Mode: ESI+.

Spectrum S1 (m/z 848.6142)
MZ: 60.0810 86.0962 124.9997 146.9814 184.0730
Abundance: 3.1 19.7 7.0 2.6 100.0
annotation: - [C5H12N+] [C2H6O4P+] - -
Annotation: Likely formula C49H86NO8P ([M+H]+, ion C49H87NO8P+). Estimated probability 0.99. Collision energy 27.5.

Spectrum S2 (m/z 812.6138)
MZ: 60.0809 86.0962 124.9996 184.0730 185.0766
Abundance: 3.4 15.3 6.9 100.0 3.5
annotation: - [C5H12N+] [C2H6O4P+] - -
Annotation: phosphatidylcholine; PC 38:3; C46H86NO8P; [M+H]+. Collision energy 27.5.

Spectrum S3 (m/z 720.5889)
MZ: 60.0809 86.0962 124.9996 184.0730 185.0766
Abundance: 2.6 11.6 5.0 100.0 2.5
annotation: - [C5H12N+] [C2H6O4P+] - -
Annotation: [M+H]+ of PC O-32:0, C40H82NO7P (rule-based lipid annotation). Collision energy 27.5.

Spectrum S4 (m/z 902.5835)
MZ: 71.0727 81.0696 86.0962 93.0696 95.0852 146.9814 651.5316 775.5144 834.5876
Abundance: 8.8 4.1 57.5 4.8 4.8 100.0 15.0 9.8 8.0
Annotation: Unassigned. Collision energy 27.5.

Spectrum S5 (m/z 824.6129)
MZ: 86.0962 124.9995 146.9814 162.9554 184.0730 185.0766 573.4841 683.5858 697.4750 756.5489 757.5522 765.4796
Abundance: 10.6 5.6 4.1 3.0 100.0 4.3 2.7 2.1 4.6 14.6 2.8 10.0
annotation: [C5H12N+] [C2H6O4P+] - - - - - - - - - -
Annotation: Likely formula C47H86NO8P ([M+H]+, ion C47H87NO8P+). Estimated probability 0.94. Collision energy 27.5.

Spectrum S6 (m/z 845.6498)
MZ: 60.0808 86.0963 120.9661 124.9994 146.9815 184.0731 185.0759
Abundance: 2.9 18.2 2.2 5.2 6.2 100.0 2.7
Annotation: Unknown. Collision energy 27.5.

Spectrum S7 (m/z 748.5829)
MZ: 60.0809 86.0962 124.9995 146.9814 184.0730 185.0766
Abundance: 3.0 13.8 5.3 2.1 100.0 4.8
annotation: - [C5H12N+] [C2H6O4P+] - - -
Annotation: Likely formula C41H82NO8P ([M+H]+, ion C41H83NO8P+). Estimated probability 0.99. Collision energy 27.5.

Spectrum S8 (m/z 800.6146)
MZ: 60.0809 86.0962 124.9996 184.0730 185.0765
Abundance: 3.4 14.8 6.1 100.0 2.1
annotation: - [C5H12N+] [C2H6O4P+] - -
Annotation: Composition C45H87NO8P+; not identified further. Likely class: Glycerophospholipids. Estimated probability 1.00. Collision energy 27.5.

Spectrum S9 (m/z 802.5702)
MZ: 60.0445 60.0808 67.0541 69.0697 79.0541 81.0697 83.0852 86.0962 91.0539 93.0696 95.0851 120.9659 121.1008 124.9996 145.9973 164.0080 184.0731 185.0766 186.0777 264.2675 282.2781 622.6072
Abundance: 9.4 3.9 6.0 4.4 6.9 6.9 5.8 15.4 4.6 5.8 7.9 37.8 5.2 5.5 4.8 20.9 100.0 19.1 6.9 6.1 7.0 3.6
annotation: [C2H6NO+] - [C5H7+] [C5H9+] [C6H7+] [C6H9+] [C6H11+] [C5H12N+] [C7H7+] [C7H9+] [C7H11+] - [C9H13+] - [C2H6NNaO3P+] [C2H8NNaO4P+] - - - [C18H34N+] [C18H36NO+] -
Annotation: Composition C45H82NNaO7P+; not identified further. Likely class: Glycerophospholipids. Another ion of the same compound would help confirm this. Estimated probability 0.98. Collision energy 27.5.

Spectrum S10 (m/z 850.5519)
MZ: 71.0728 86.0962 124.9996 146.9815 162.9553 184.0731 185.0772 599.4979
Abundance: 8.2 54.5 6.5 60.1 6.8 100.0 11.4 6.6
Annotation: Unknown. Collision energy 27.5.

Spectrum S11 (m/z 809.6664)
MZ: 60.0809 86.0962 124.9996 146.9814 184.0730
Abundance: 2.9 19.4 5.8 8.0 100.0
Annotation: Unassigned. Collision energy 27.5.

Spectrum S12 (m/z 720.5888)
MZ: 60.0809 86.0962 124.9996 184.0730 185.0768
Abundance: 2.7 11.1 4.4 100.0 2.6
annotation: - [C5H12N+] [C2H6O4P+] - -
Annotation: ether phosphatidylcholine; PC O-32:0; C40H82NO7P; [M+H]+. Sum composition; the individual chains are not resolved. Collision energy 27.5.

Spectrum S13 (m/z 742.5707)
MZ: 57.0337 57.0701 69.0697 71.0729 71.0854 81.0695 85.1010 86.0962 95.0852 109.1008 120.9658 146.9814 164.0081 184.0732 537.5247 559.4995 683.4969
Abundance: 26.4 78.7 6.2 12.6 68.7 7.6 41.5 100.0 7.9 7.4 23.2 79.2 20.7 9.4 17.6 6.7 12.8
annotation: [C3H5O+] [C4H9+] [C5H9+] - [C5H11+] [C6H9+] [C6H13+] [C5H12N+] [C7H11+] [C8H13+] - [C2H5NaO4P+] [C2H8NNaO4P+] - - - [C37H73NaO7P+ (C3H9N lost)]
Annotation: Ion formula probably C40H82NNaO7P+. Estimated probability 0.53. Collision energy 27.5.

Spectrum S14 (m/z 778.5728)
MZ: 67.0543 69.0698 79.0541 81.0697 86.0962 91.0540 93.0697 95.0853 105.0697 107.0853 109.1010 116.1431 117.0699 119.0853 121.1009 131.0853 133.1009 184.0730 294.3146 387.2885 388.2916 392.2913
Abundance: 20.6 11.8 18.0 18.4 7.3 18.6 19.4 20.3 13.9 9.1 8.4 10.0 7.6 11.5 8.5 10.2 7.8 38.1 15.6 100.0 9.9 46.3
annotation: [C5H7+] [C5H9+] [C6H7+] [C6H9+] [C5H12N+] [C7H7+] [C7H9+] [C7H11+] [C8H9+] [C8H11+] [C8H13+] [C7H18N+] [C9H9+] [C9H11+] [C9H13+] [C10H11+] [C10H13+] - [C20H40N+] [C25H39O3+] - [C20H43NO4P+]
Annotation: Composition C45H81NO7P+; not identified further. Estimated probability 1.00. Collision energy 27.5.

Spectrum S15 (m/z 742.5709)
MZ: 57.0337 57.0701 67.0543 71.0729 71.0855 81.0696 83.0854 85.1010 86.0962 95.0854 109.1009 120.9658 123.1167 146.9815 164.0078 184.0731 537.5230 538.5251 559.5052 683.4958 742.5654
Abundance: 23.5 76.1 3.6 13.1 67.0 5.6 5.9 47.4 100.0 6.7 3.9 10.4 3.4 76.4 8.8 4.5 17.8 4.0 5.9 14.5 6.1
annotation: [C3H5O+] [C4H9+] - - [C5H11+] [C6H9+] [C6H11+] [C6H13+] [C5H12N+] [C7H11+] - - - [C2H5NaO4P+] [C2H8NNaO4P+] - [C35H69O3+] - [C35H68NaO3+] [C37H73NaO7P+ (C3H9N lost)] [C40H82NNaO7P+ precursor]
Annotation: Ion formula probably C40H82NNaO7P+. Estimated probability 0.53. Collision energy 27.5.

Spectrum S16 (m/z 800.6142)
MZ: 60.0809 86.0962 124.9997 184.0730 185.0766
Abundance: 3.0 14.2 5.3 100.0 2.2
annotation: - [C5H12N+] [C2H6O4P+] - -
Annotation: Composition C45H87NO8P+; not identified further. Estimated probability 1.00. Collision energy 27.5.

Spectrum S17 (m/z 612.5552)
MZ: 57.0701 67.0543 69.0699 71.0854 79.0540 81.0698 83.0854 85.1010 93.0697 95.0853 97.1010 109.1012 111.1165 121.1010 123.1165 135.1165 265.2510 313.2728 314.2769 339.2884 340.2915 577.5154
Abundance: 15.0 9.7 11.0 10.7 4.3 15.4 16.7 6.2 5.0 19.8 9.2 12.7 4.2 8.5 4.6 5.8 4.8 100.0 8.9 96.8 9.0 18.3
annotation: [C4H9+] [C5H7+] [C5H9+] [C5H11+] [C6H7+] [C6H9+] [C6H11+] [C6H13+] [C7H9+] [C7H11+] [C7H13+] [C8H13+] [C8H15+] [C9H13+] [C9H15+] [C10H15+] - [C19H37O3+] - [C21H39O3+] - -
Annotation: Lipid: DG 16:0_18:1 (C37H70O5, [M+NH4]+). Collision energy 27.5.

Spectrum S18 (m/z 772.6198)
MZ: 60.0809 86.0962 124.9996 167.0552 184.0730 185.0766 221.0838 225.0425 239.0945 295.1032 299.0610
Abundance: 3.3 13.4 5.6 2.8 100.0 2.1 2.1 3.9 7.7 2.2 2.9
annotation: - [C5H12N+] [C2H6O4P+] - - - - - - - -
Annotation: ether phosphatidylcholine; PC O-36:2; C44H86NO7P; [M+H]+. Collision energy 27.5.

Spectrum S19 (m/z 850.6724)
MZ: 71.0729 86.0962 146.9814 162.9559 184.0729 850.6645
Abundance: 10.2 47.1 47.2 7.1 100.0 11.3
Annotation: Not annotated. Collision energy 27.5.

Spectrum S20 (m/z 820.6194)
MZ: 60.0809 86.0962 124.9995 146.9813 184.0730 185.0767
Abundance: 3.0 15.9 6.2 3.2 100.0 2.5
annotation: - [C5H12N+] [C2H6O4P+] - - -
Annotation: Likely formula C48H86NO7P ([M+H]+, ion C48H87NO7P+). Estimated probability 0.92. Collision energy 27.5.

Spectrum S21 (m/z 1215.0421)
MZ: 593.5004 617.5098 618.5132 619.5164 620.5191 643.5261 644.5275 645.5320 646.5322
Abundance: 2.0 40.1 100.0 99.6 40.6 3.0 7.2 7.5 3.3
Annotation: Not annotated. Collision energy 27.5.

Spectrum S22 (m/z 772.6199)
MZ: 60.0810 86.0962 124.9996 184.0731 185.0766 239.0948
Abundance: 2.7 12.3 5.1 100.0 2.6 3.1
annotation: - [C5H12N+] [C2H6O4P+] - - -
Annotation: [M+H]+ of PC O-36:2, C44H86NO7P (rule-based lipid annotation). Collision energy 27.5.

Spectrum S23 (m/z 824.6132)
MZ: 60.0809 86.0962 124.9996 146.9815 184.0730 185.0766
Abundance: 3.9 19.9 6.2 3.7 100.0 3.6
annotation: - [C5H12N+] [C2H6O4P+] - - -
Annotation: Likely formula C47H86NO8P ([M+H]+, ion C47H87NO8P+). Estimated probability 0.99. Collision energy 27.5.

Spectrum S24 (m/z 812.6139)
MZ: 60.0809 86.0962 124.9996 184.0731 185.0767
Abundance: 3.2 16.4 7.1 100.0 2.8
annotation: - [C5H12N+] [C2H6O4P+] - -
Annotation: phosphatidylcholine; PC 38:3; C46H86NO8P; [M+H]+. Collision energy 27.5.

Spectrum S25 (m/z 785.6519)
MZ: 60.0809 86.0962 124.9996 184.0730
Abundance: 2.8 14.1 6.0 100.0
annotation: - [C5H12N+] [C2H6O4P+] -
Annotation: [M+H]+ of SM 40:2;O2, C45H89N2O6P (rule-based lipid annotation). Collision energy 27.5.
